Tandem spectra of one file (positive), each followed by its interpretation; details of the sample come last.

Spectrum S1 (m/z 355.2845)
DOMINANT: 95.0855 [C7H11+], 109.1012 [C8H13+], 245.2276, 263.2376 [C18H31O+ (C3H8O3 lost)], 355.2812 [precursor]. INTERMEDIATE: 67.0540, 81.0705 [C6H9+], 121.1022, 133.1020 [C10H13+], 137.1329 [C10H17+], 147.1175 [C11H15+], 161.1334, 163.1481 [C12H19+ (C9H20O4 lost)], 264.2390.
What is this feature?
Tentative: MG 18:2 (C21H38O4, [M+H]+). Double-bond position and branching are not determined. Compound class: monoacylglycerol. It comes off at 491 s.

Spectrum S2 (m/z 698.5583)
DOMINANT: 262.2531 [C18H32N+]. INTERMEDIATE: 263.2566, 280.2639 [C18H34NO+], 518.4927 [C34H64NO2+ (C6H12O6 lost)], 680.5458 [C40H74NO7+ (H2O lost)]. MINOR: 250.2530 [C17H32N+], 500.4855, 519.4968, 681.5499.
Annotation?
C40H76NO8+; most likely C40H75NO8 as [M+H]+. No structure assigned. Likely class: Sphingolipids. Confidence 0.99. It comes off at 610 s.

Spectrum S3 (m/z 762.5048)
DOMINANT: 164.0082 [C2H8NNaO4P+], 184.0738, 599.5037 [C39H67O4+ (C2H7NNaO4P lost)], 621.4867, 762.5038 [precursor]. INTERMEDIATE: 120.9657, 439.2220 [C21H37NaO6P+], 600.5044, 622.4903, 719.4605 [C39H69NaO8P+ (C2H5N lost)], 720.4658. MINOR: 185.0771, 601.5109, 760.5879.
Annotation?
The ion is C41H74NNaO8P+. Likely class: Glycerophospholipids. Confidence 0.95. It comes off at 649 s.

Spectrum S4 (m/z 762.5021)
DOMINANT: 184.0737, 457.2322 [C21H39NaO7P+], 599.5021, 762.5039 [precursor]. INTERMEDIATE: 120.9658, 164.0080 [C2H8NNaO4P+], 186.0497, 426.2356, 439.2198, 458.2381, 621.4836 [C39H66NaO4+ (C2H8NO4P lost)], 622.4892, 719.4644 [C39H69NaO8P+ (C2H5N lost)]. MINOR: 600.5038.
Which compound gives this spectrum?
The ion is C41H74NNaO8P+. Confidence 0.94. It comes off at 691 s.

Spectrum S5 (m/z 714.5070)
DOMINANT: 573.4874 [C37H65O4+ (C2H8NO4P lost)], 574.4922. INTERMEDIATE: 711.4340. MINOR: 121.1001 [C9H13+], 184.0715, 337.2760, 575.4944, 712.4299.
Which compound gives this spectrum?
phosphatidylethanolamine; PE 34:3; C39H72NO8P; [M+H]+. It comes off at 656 s.

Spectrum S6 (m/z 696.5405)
DOMINANT: 260.2369 [C18H30N+]. INTERMEDIATE: 261.2409, 278.2465 [C18H32NO+], 516.4786 [C34H62NO2+ (C6H12O6 lost)], 517.4792. MINOR: 248.2371 [C17H30N+], 262.2543, 599.5051 [C39H67O4+ (CH7NO4 lost)], 601.5241, 678.5324 [C40H72NO7+ (H2O lost)], 679.5355.
What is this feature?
C40H74NO8+; most likely C40H73NO8 as [M+H]+. No structure assigned. Likely class: Sphingolipids. Confidence 0.98. It comes off at 588 s.

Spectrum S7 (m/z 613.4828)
DOMINANT: 335.2585 [C21H35O3+], 613.4832 [precursor]. INTERMEDIATE: 173.1319 [C13H17+], 259.2051 [C18H27O+], 261.2214 [C18H29O+], 337.2740 [C21H37O3+], 595.4728 [C39H63O4+ (H2O lost)]. MINOR: 109.1011 [C8H13+], 121.1012 [C9H13+], 133.1008 [C10H13+], 135.1164 [C10H15+], 149.1335, 159.1165 [C12H15+], 336.2613.
Which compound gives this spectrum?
C39H65O5+; most likely C39H64O5 as [M+H]+. No structure assigned. Likely class: Glycerolipids. Confidence 0.95. It comes off at 578 s.

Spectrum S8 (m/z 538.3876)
DOMINANT: 397.3690 [C25H49O3+ (C2H8NO4P lost)]. INTERMEDIATE: 366.3735 [C24H48NO+ (C3H9O6P lost)], 398.3702. MINOR: 155.0117, 216.0635 [C5H15NO6P+], 339.2191, 367.3820, 399.3728, 504.3422, 505.3499.
Identity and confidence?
lysophosphatidylethanolamine; LPE 22:0; C27H56NO7P; [M+H]+. It comes off at 534 s.

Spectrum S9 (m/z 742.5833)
DOMINANT: 262.2532 [C18H32N+]. INTERMEDIATE: 250.2532 [C17H32N+], 263.2565, 280.2636 [C18H34NO+], 544.5098 [C36H66NO2+ (C6H14O7 lost)], 545.5129, 562.5204 [C36H68NO3+ (C6H12O6 lost)]. MINOR: 245.2278, 300.2906 [C18H38NO2+], 532.5102 [C35H66NO2+], 546.5212, 563.5226, 724.5721 [C42H78NO8+ (H2O lost)], 725.5728.
Best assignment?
C42H80NO9+; most likely C42H79NO9 as [M+H]+. No structure assigned. Confidence 1.00. It comes off at 636 s.

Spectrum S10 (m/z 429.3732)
DOMINANT: 165.0912 [C10H13O2+]. INTERMEDIATE: 149.0971, 163.1118 [C11H15O+], 166.0946, 177.0909 [C11H13O2+], 191.1072 [C12H15O2+], 205.1225 [C13H17O2+], 219.1386 [C14H19O2+], 429.3741 [precursor]. MINOR: 135.0810 [C9H11O+], 137.0970, 175.1109 [C12H15O+], 233.1523, 247.1705.
Identity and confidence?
The ion is C29H49O2+. Confidence 0.96. It comes off at 634 s.

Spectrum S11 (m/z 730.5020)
DOMINANT: 589.4838 [C37H65O5+ (C2H8NO4P lost)], 590.4880 [C33H69NO5P+ (C6H4O4 lost)], 728.4978, 729.0018. INTERMEDIATE: 151.1120 [C10H15O+], 184.0735 [C5H15NO4P+], 277.2157 [C18H29O2+], 278.2197, 313.2747 [C19H37O3+], 575.5060, 591.4921, 593.5185. MINOR: 351.2571, 730.5027 [precursor].
What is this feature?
The ion is C39H73NO9P+. Likely class: Glycerophospholipids. Confidence 0.94. It comes off at 584 s.

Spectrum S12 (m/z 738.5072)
DOMINANT: 597.4880 [C39H65O4+ (C2H8NO4P lost)], 598.4911. INTERMEDIATE: 262.2531 [C18H32N+]. MINOR: 263.2406, 542.4946 [C36H64NO2+ (C5H9O6P lost)], 599.4943, 736.5338.
Which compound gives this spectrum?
Lipid: PE 36:5 (C41H72NO8P, [M+H]+). Only the total of carbons and double bonds is known. It comes off at 608 s.

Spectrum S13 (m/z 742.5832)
DOMINANT: 262.2530 [C18H32N+]. INTERMEDIATE: 263.2563, 280.2633 [C18H34NO+], 544.5084 [C36H66NO2+ (C6H14O7 lost)], 562.5195 [C36H68NO3+ (C6H12O6 lost)]. MINOR: 245.2262 [C18H29+], 250.2536 [C17H32N+], 300.2910, 532.5082 [C35H66NO2+], 545.5126, 546.5248 [C36H68NO2+ (C6H12O7 lost)], 563.5223, 724.5728 [C42H78NO8+ (H2O lost)].
Identity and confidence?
C42H80NO9+; most likely C42H79NO9 as [M+H]+. No structure assigned. Likely class: Sphingolipids. Confidence 1.00. It comes off at 637 s.

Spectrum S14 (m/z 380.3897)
DOMINANT: 380.3884 [precursor]. INTERMEDIATE: 156.1385 [C9H18NO+]. MINOR: 72.0458, 128.1441 [C8H18N+], 157.1390, 296.2942 [C19H38NO+ (C6H12 lost)], 306.3132.
What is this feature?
The ion is C25H50NO+. Confidence 0.96. It comes off at 624 s.

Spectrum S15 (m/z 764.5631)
DOMINANT: 764.5644 [precursor]. INTERMEDIATE: 184.0729 [C5H15NO4P+]. MINOR: 165.0916 [C10H13O2+], 166.0977, 185.0766, 336.1812, 429.3708 [C29H49O2+], 577.5211, 597.4924, 761.5421, 761.5863, 762.5834.
Which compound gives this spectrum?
ether phosphatidylcholine; PC O-36:6; C44H78NO7P; [M+H]+. It comes off at 638 s.

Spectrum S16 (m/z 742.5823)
DOMINANT: 262.2531 [C18H32N+]. INTERMEDIATE: 263.2561, 280.2627 [C18H34NO+], 544.5084 [C36H66NO2+ (C6H14O7 lost)], 545.5130, 562.5200 [C36H68NO3+ (C6H12O6 lost)], 724.5723 [C42H78NO8+ (H2O lost)]. MINOR: 245.2244, 250.2531 [C17H32N+], 300.2904 [C18H38NO2+], 532.5106 [C35H66NO2+], 546.5236 [C36H68NO2+ (C6H12O7 lost)], 563.5222, 725.5745.
Identity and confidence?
C42H80NO9+; most likely C42H79NO9 as [M+H]+. No structure assigned. Likely class: Sphingolipids. Confidence 1.00. It comes off at 634 s.

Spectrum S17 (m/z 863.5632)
DOMINANT: 603.5366 [C39H71O4+], 604.5392. INTERMEDIATE: 184.0733 [C9H12O4+•], 605.5395. MINOR: 263.2429, 283.0172.
What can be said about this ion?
C45H84O13P+; most likely C45H83O13P as [M+H]+. No structure assigned. Confidence 0.95. It comes off at 524 s.

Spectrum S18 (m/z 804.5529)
DOMINANT: 184.0737, 804.5503 [precursor]. INTERMEDIATE: 146.9817 [C2H5NaO4P+], 599.5032 [C39H67O4+], 621.4851, 622.4899, 745.4771 [C41H71NaO8P+ (C3H9N lost)], 746.4805. MINOR: 185.0769, 600.5098, 619.4707, 784.5854, 801.5850, 802.5349.
What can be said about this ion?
The ion is C44H80NNaO8P+. Confidence 0.98. It comes off at 704 s.

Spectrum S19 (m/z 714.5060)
DOMINANT: 573.4902, 574.4917. INTERMEDIATE: 317.2488, 575.4993, 576.5074. MINOR: 95.0841, 149.1315 [C11H17+], 239.2348, 261.2192, 304.2671, 313.2752.
Annotation?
Level 3: PE 34:3 | C39H72NO8P | [M+H]+. Only the total of carbons and double bonds is known. It comes off at 568 s.

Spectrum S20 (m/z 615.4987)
DOMINANT: 615.4993 [precursor]. INTERMEDIATE: 121.1014 [C9H13+], 133.1009 [C10H13+], 135.1164 [C10H15+], 261.2210 [C18H29O+], 335.2589 [C21H35O3+], 337.2726 [C21H37O3+], 523.4530, 597.4869 [C39H65O4+ (H2O lost)]. MINOR: 109.1009 [C8H13+], 149.1331 [C11H17+], 259.2054 [C18H27O+], 338.2760, 598.4892.
Annotation?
Ion formula probably C39H67O5+. It comes off at 632 s.

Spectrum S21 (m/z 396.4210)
DOMINANT: 396.4194 [precursor]. INTERMEDIATE: 144.1377 [C8H18NO+]. MINOR: 215.9548, 379.3136.
Identity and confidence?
The ion is C26H54NO+. Confidence 0.92. It comes off at 655 s.
Candidates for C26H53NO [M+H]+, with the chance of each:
N-octadecyloctanamide, CCCCCCCCCCCCCCCCCCNC(=O)CCCCCCC: 0.20
CCCCCCCCCCCCCCCCCCNC(=O)C(CCC)CCC (in silico): 0.04
not listed: 0.76

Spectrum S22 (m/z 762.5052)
DOMINANT: 164.0084 [C2H8NNaO4P+], 599.5034 [C39H67O4+ (C2H7NNaO4P lost)], 621.4856, 719.4636 [C39H69NaO8P+ (C2H5N lost)], 762.5042 [precursor]. INTERMEDIATE: 120.9659, 184.0739, 439.2209 [C21H37NaO6P+], 600.5084, 622.4899, 720.4664. MINOR: 145.9971 [C2H6NNaO3P+], 263.2359 [C18H31O+], 623.4920.
Best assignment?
The ion is C41H74NNaO8P+. Likely class: Glycerophospholipids. Confidence 0.95. It comes off at 658 s.

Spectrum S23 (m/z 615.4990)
DOMINANT: 615.4991 [precursor]. INTERMEDIATE: 261.2216 [C18H29O+], 335.2571 [C21H35O3+], 337.2740 [C21H37O3+], 597.4889 [C39H65O4+ (H2O lost)]. MINOR: 95.0854 [C7H11+], 121.1009 [C9H13+], 123.1175 [C9H15+], 133.1021, 135.1157 [C10H15+], 149.1331 [C11H17+], 163.1471 [C12H19+], 338.2763, 598.4890.
Best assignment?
Ion formula probably C39H67O5+. It comes off at 630 s.

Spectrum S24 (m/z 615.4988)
DOMINANT: 337.2738 [C21H37O3+], 615.4984 [precursor]. INTERMEDIATE: 109.1017 [C8H13+], 133.1015 [C10H13+], 135.1168 [C10H15+], 261.2203 [C18H29O+], 335.2588 [C21H35O3+], 597.4890 [C39H65O4+ (H2O lost)]. MINOR: 95.0854 [C7H11+], 121.1012 [C9H13+], 149.1327 [C11H17+], 336.2631, 541.4619 [C36H61O3+ (C3H6O2 lost)], 598.4896.
Annotation?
Ion formula probably C39H67O5+. It comes off at 598 s.

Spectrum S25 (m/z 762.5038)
DOMINANT: 164.0080 [C2H8NNaO4P+], 184.0731, 599.5021, 621.4846 [C39H66NaO4+ (C2H8NO4P lost)], 719.4629 [C39H69NaO8P+ (C2H5N lost)], 762.5044 [precursor]. INTERMEDIATE: 120.9659, 439.2206 [C21H37NaO6P+], 600.5052, 622.4890, 720.4651. MINOR: 601.5143 [C37H70NaO4+ (C4H4NO4P lost)], 623.4891, 760.5823.
Which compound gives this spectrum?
The ion is C41H74NNaO8P+. Likely class: Glycerophospholipids. Confidence 0.95. It comes off at 650 s.

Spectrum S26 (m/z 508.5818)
DOMINANT: 508.5816 [precursor]. INTERMEDIATE: 492.5479 [C34H70N+ (CH4 lost)]. MINOR: 254.2481, 493.5547, 506.5685.
What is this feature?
The ion is C35H74N+. Confidence 0.95. It comes off at 690 s.

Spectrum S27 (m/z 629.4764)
DOMINANT: 629.4753 [precursor]. INTERMEDIATE: 317.2102 [C20H29O3+], 429.3741 [C29H49O2+]. MINOR: 163.1131, 165.0910 [C10H13O2+], 179.1433 [C12H19O+], 277.2139 [C16H30NaO2+], 313.2765, 318.2139, 339.2895 [C21H39O3+], 373.2313, 374.2425 [C21H35NaO4+•], 430.3795, 585.5343.
Identity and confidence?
Ion formula probably C37H66NaO6+. It comes off at 654 s.

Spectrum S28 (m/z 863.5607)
DOMINANT: 603.5352 [C39H71O4+]. INTERMEDIATE: 184.0730 [C9H12O4+•], 604.5370. MINOR: 283.0209 [C8H12O9P+], 605.5432.
What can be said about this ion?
C45H84O13P+; most likely C45H83O13P as [M+H]+. No structure assigned. Likely class: Glycerophospholipids. Confidence 0.96. It comes off at 529 s.

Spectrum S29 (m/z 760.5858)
DOMINANT: 184.0733 [C5H15NO4P+]. INTERMEDIATE: 757.5174, 760.5850 [precursor]. MINOR: 185.0755, 601.5181 [C39H69O4+ (C3H14NO4P lost)], 758.0187, 758.5195.
Identity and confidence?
Fragments are those of a phosphatidylcholine. Mass fits PC 34:1, C42H82NO8P, as [M+H]+. It comes off at 594 s.

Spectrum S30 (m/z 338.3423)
DOMINANT: 83.0857 [C6H11+], 95.0858 [C7H11+], 97.1014 [C7H13+], 100.0755 [C5H10NO+], 107.0855 [C8H11+], 111.0802 [C7H11O+], 114.0911 [C6H12NO+], 121.1010 [C9H13+], 128.1064 [C7H14NO+], 135.1169 [C10H15+], 149.1323 [C11H17+ (C11H27NO lost)], 338.3416 [precursor]. INTERMEDIATE: 109.1013 [C8H13+], 303.3050 [C22H39+ (H2O + NH3 lost)].
Best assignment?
FA 22:1 amide, C22H43NO, [M+H]+ (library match). Compound class: fatty acid amide. It comes off at 585 s.

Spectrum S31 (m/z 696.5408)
DOMINANT: 262.2530 [C18H32N+]. INTERMEDIATE: 263.2563, 516.4766 [C34H62NO2+ (C6H12O6 lost)]. MINOR: 245.2261 [C18H29+], 250.2535 [C17H32N+], 272.2583 [C16H34NO2+], 280.2637 [C18H34NO+], 517.4808, 518.4895, 534.4883 [C34H64NO3+ (C6H10O5 lost)], 597.4877 [C39H65O4+ (CH9NO4 lost)], 696.5405 [precursor].
What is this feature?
C40H74NO8+; most likely C40H73NO8 as [M+H]+. No structure assigned. Confidence 0.99. It comes off at 600 s.

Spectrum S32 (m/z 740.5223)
DOMINANT: 599.5035 [C39H67O4+ (C2H8NO4P lost)]. INTERMEDIATE: 600.5065, 601.5153. MINOR: 261.2222 [C18H29O+], 265.2548, 317.2483 [C21H33O2+], 339.2934, 602.5213.
What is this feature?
Lipid: PE 36:4 (C41H74NO8P, [M+H]+). It comes off at 573 s.

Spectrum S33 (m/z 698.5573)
DOMINANT: 262.2532 [C18H32N+]. INTERMEDIATE: 263.2557, 280.2636 [C18H34NO+], 518.4948 [C34H64NO2+ (C6H12O6 lost)]. MINOR: 250.2538 [C17H32N+], 500.4832 [C34H62NO+ (C6H14O7 lost)], 501.4877 [C31H65O4+ (C9H11NO4 lost)], 519.4952, 680.5469 [C40H74NO7+ (H2O lost)], 681.5519.
Identity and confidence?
C40H76NO8+; most likely C40H75NO8 as [M+H]+. No structure assigned. Likely class: Sphingolipids. Confidence 0.99. It comes off at 609 s.

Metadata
Source given for the study: food metagenome
MS platform: maXis
Sample metadata: extract: ethanol; setting: food; method: C18 RP-UHPLC, positive mode, Bruker maXis Impact; food type: Peanut_butter_reduced_sugar; material: peanut butter
Title: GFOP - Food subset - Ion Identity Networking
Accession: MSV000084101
